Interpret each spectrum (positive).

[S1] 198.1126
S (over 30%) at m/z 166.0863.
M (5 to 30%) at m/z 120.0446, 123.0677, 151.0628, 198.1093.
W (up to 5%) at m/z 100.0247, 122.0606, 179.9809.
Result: C10H16NO3+; most likely C10H15NO3 as [M+H]+. No structure assigned. Confidence 0.97. Retention 79 s.
Annotated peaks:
- 166.0863 C9H12NO2+
- 151.0628 C8H9NO2+•
- 122.0606 C7H8NO+
- 120.0446 C7H6NO+

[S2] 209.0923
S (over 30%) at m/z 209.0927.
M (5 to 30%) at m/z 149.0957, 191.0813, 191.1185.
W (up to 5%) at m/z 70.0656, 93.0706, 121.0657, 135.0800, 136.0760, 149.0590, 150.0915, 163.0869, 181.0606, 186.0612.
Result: Ion formula C10H13N2O3+; adduct and structure open. Confidence 1.00. Retention 79 s.
Chance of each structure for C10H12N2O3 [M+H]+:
- 0.36 Allobarbital, C=CCC1(CC=C)C(=O)NC(=O)NC1=O
- 0.64 something else
Annotated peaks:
- 209.0927 C10H13N2O3+ (precursor)
- 191.0813 C10H11N2O2+
- 181.0606 C8H9N2O3+
- 163.0869 C9H11N2O+
- 150.0915 C9H12NO+
- 136.0760 C8H10NO+
- 135.0800 C9H11O+
- 121.0657 C8H9O+
- 93.0706 C7H9+
- 70.0656 C4H8N+

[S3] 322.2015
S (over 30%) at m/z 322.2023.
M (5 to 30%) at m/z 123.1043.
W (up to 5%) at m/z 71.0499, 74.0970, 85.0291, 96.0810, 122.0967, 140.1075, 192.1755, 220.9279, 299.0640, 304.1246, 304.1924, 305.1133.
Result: Ion formula C18H28NO4+; adduct and structure open. Confidence 0.98. Retention 80 s.
Annotated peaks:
- 322.2023 C18H28NO4+ (precursor)
- 304.1924 C18H26NO3+
- 192.1755 C13H22N+
- 140.1075 C8H14NO+
- 122.0967 C8H12N+
- 96.0810 C6H10N+
- 85.0291 C4H5O2+
- 74.0970 C4H12N+
- 71.0499 C4H7O+

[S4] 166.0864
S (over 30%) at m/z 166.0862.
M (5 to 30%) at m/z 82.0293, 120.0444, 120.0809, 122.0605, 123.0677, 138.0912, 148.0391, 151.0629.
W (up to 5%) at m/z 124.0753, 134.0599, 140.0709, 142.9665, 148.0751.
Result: Ion formula C9H12NO2+; adduct and structure open. Confidence 1.00. Retention 79 s.
Annotated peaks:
- 166.0862 C9H12NO2+ (precursor)
- 151.0629 C8H9NO2+•
- 140.0709 C7H10NO2+
- 138.0912 C8H12NO+
- 134.0599 C8H8NO+
- 124.0753 C7H10NO+
- 123.0677 C7H9NO+•
- 122.0605 C7H8NO+
- 120.0809 C8H10N+
- 120.0444 C7H6NO+
- 82.0293 C4H4NO+

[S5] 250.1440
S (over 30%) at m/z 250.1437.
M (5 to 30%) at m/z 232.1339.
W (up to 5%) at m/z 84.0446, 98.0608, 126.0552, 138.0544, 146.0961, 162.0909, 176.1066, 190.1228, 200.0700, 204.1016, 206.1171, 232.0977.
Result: Ion formula C14H20NO3+; adduct and structure open. Confidence 1.00. Retention 78 s.
Annotated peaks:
- 250.1437 C14H20NO3+ (precursor)
- 232.1339 C14H18NO2+
- 204.1016 C12H14NO2+
- 190.1228 C12H16NO+
- 176.1066 C11H14NO+
- 162.0909 C10H12NO+
- 146.0961 C10H12N+
- 138.0544 C7H8NO2+
- 126.0552 C6H8NO2+
- 98.0608 C5H8NO+
- 84.0446 C4H6NO+

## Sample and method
Source given for the study: environmental samples
Instrument: Q Exactive
Preparation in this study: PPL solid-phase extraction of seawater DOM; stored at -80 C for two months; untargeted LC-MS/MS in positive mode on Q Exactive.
Setting: CTD cast seawater
Material: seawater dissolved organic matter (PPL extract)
Method: LC-MS/MS positive mode, Q Exactive
Project: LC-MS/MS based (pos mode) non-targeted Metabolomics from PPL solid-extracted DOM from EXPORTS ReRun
Tags: dom, EXPORTS, Marine Metabolomics
